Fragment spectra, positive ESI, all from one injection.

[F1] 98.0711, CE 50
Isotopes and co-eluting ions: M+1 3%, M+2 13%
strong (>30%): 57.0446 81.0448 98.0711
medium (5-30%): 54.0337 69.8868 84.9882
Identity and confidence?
Composition C4H8N3+; not identified further. (p = 1.00). RT = 1109 s.
Peak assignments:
- 98.0711 C4H8N3+ (precursor)
- 81.0448 C4H5N2+
- 57.0446 C2H5N2+
- 54.0337 C3H4N+

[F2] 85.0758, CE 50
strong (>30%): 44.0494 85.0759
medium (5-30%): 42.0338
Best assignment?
Composition C4H9N2+; not identified further. (p = 0.98). RT = 1086 s.
Peak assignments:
- 85.0759 C4H9N2+ (precursor)
- 44.0494 C2H6N+
- 42.0338 C2H4N+

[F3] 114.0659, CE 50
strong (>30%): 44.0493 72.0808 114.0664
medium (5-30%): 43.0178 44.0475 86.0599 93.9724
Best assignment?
Ion C4H8N3O+, likely [M+H]+ of C4H7N3O; structure open. (p = 0.96). RT = 795 s.
Peak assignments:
- 114.0664 C4H8N3O+ (precursor)
- 44.0493 C2H6N+
- 43.0178 C2H3O+
Possible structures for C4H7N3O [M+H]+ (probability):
- 19% Creatinine, CN1CC(=O)NC1=N
- 3% 4-methyl-5,6-dihydro-1,2,4-triazin-3-one, CN1CCN=NC1=O
- 78% not listed

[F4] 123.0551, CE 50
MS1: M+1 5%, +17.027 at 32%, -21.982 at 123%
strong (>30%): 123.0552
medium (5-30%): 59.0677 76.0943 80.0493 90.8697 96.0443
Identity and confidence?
Ion C6H7N2O+, likely [M+H]+ of C6H6N2O; structure open. (p = 0.97). RT = 1146 s.
Peak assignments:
- 123.0552 C6H7N2O+ (precursor)
- 96.0443 C5H6NO+
- 80.0493 C5H6N+
Possible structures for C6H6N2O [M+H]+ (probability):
- 30% Nicotinamide, NC(=O)c1cccnc1
- 24% Isonicotinamide, NC(=O)c1ccncc1
- 46% not listed

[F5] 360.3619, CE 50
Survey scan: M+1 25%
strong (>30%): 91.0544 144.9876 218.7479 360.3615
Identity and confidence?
Composition C25H46N+; not identified further. (p = 1.00). RT = 1128 s.
Peak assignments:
- 360.3615 C25H46N+ (precursor)
- 91.0544 C7H7+

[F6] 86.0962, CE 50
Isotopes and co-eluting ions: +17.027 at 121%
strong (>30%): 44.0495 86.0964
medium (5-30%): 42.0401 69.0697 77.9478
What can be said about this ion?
Composition C5H12N+; not identified further. May be an in-source fragment. (p = 1.00). RT = 831 s.
Peak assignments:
- 86.0964 C5H12N+ (precursor)
- 69.0697 C5H9+
- 44.0495 C2H6N+

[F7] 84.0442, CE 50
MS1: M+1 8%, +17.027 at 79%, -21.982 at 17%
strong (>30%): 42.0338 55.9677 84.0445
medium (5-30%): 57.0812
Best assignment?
Composition C4H6NO+; not identified further. May be an in-source fragment. (p = 0.98). RT = 1071 s.
Peak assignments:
- 84.0445 C4H6NO+ (precursor)
- 42.0338 C2H4N+

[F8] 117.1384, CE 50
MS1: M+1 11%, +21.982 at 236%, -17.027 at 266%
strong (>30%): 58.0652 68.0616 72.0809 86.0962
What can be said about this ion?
Ion C6H17N2+, likely [M+H]+ of C6H16N2; structure open. (p = 0.92). RT = 785 s.
Peak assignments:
- 86.0962 C5H12N+
- 72.0809 C4H10N+
- 58.0652 C3H8N+

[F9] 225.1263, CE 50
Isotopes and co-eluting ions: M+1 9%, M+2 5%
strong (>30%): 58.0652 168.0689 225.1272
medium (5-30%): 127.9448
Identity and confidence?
Composition C8H21N2O3S+; not identified further. (p = 0.91). RT = 733 s.
Peak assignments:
- 225.1272 C8H21N2O3S+ (precursor)
- 168.0689 C5H14NO3S+
- 58.0652 C3H8N+

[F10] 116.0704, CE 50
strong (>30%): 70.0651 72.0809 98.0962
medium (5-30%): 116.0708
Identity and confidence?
Ion C5H10NO2+, likely [M+H]+ of C5H9NO2; structure open. (p = 0.91). RT = 1081 s.
Peak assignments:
- 116.0708 C5H10NO2+ (precursor)
- 72.0809 C4H10N+
- 70.0651 C4H8N+
Possible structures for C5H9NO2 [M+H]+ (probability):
- 35% Proline, O=C(O)C1CCCN1
- 3% Allylglycine, C=CCC(N)C(=O)O
- 62% not listed

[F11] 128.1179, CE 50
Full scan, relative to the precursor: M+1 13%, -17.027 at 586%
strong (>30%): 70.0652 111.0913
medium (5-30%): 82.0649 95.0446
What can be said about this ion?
Composition C6H14N3+; not identified further. (p = 1.00). RT = 1091 s.
Peak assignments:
- 111.0913 C6H11N2+
- 82.0649 C5H8N+
- 70.0652 C4H8N+

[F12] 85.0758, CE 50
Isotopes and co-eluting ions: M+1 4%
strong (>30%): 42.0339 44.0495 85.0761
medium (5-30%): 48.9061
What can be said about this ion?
Composition C4H9N2+; not identified further. (p = 0.94). RT = 1128 s.
Peak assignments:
- 85.0761 C4H9N2+ (precursor)
- 44.0495 C2H6N+
- 42.0339 C2H4N+

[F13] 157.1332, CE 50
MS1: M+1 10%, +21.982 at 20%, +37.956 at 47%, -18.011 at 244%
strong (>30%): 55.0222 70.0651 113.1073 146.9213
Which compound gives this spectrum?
Composition C8H17N2O+; not identified further. (p = 0.97). RT = 719 s.
Peak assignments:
- 113.1073 C6H13N2+
- 70.0651 C4H8N+

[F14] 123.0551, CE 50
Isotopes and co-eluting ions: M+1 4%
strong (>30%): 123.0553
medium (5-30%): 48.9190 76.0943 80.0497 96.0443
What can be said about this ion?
Ion C6H7N2O+, likely [M+H]+ of C6H6N2O; structure open. (p = 0.97). RT = 1049 s.
Peak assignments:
- 123.0553 C6H7N2O+ (precursor)
- 96.0443 C5H6NO+
- 80.0497 C5H6N+
Possible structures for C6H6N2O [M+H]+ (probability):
- 30% Nicotinamide, NC(=O)c1cccnc1
- 24% Isonicotinamide, NC(=O)c1ccncc1
- 46% not listed

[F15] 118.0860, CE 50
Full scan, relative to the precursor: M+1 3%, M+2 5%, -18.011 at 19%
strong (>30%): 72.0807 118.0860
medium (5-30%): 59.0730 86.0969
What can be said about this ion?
Composition C5H12NO2+; not identified further. (p = 1.00). RT = 1175 s.
Peak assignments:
- 118.0860 C5H12NO2+ (precursor)
- 72.0807 C4H10N+

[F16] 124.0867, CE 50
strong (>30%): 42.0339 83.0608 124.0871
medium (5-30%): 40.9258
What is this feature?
Composition C6H10N3+; not identified further. (p = 0.98). RT = 1111 s.
Peak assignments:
- 124.0871 C6H10N3+ (precursor)
- 83.0608 C4H7N2+
- 42.0339 C2H4N+

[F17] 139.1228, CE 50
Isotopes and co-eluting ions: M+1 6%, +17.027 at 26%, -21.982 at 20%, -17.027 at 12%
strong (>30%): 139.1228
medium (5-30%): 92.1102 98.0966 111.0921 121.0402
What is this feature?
Composition C8H15N2+; not identified further. (p = 0.99). RT = 1097 s.
Peak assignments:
- 139.1228 C8H15N2+ (precursor)
- 111.0921 C6H11N2+
- 98.0966 C6H12N+

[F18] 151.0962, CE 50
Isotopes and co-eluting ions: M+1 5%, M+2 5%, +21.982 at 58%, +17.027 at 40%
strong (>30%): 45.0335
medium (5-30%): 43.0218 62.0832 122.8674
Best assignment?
Composition C6H15O4+; not identified further. (p = 1.00). RT = 880 s.
Peak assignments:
- 45.0335 C2H5O+
Possible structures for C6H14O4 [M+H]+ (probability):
- 25% Triethylene glycol, OCCOCCOCCO
- 4% 2,4-dimethoxybutane-1,3-diol, COCC(O)C(CO)OC
- 71% not listed

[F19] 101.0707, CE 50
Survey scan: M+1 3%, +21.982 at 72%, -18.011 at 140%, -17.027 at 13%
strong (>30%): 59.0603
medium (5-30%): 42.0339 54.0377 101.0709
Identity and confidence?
Composition C4H9N2O+; not identified further. (p = 0.99). RT = 1161 s.
Peak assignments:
- 101.0709 C4H9N2O+ (precursor)
- 59.0603 C2H7N2+
- 42.0339 C2H4N+

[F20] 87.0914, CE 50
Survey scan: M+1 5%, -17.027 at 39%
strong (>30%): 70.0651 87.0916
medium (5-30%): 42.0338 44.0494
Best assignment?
Ion C4H11N2+, likely [M+H]+ of C4H10N2; structure open. (p = 0.98). RT = 1090 s.
Peak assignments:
- 87.0916 C4H11N2+ (precursor)
- 70.0651 C4H8N+
- 44.0494 C2H6N+
- 42.0338 C2H4N+
Possible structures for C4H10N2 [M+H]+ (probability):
- 8% N'-ethylethene-1,2-diamine, CCNC=CN
- 8% Piperazine, C1CNCCN1
- 4% N'-ethylethanimidamide, CCN=C(C)N
- 80% not listed

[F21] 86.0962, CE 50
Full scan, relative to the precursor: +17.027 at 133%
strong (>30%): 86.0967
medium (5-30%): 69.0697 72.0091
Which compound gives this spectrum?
Composition C5H12N+; not identified further. (p = 1.00). RT = 738 s.
Peak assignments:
- 86.0967 C5H12N+ (precursor)
- 69.0697 C5H9+

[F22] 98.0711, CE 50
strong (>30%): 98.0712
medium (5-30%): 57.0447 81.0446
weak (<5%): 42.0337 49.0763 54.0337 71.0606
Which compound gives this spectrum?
Composition C4H8N3+; not identified further. (p = 1.00). RT = 1069 s.
Peak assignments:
- 98.0712 C4H8N3+ (precursor)
- 81.0446 C4H5N2+
- 71.0606 C3H7N2+
- 57.0447 C2H5N2+
- 54.0337 C3H4N+
- 42.0337 C2H4N+

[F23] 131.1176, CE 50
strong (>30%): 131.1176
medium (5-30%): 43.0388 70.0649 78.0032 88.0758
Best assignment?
Composition C6H15N2O+; not identified further. (p = 0.99). RT = 1028 s.
Peak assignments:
- 131.1176 C6H15N2O+ (precursor)
- 88.0758 C4H10NO+
- 70.0649 C4H8N+

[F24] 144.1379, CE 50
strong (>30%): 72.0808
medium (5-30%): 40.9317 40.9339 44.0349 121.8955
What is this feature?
Composition C8H18NO+; not identified further. (p = 0.99). RT = 677 s.
Peak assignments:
- 72.0808 C4H10N+

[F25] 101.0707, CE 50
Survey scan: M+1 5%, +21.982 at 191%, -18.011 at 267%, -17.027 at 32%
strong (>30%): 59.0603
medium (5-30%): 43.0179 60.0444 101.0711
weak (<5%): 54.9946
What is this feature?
Ion C4H9N2O+, likely [M+H]+ of C4H8N2O; structure open. (p = 0.99). RT = 1129 s.
Peak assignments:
- 101.0711 C4H9N2O+ (precursor)
- 60.0444 C2H6NO+
- 59.0603 C2H7N2+
- 43.0179 C2H3O+

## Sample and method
Mass spectrometer: Thermo Orbitrap Exploris 240
Run details: run type: blank
Project: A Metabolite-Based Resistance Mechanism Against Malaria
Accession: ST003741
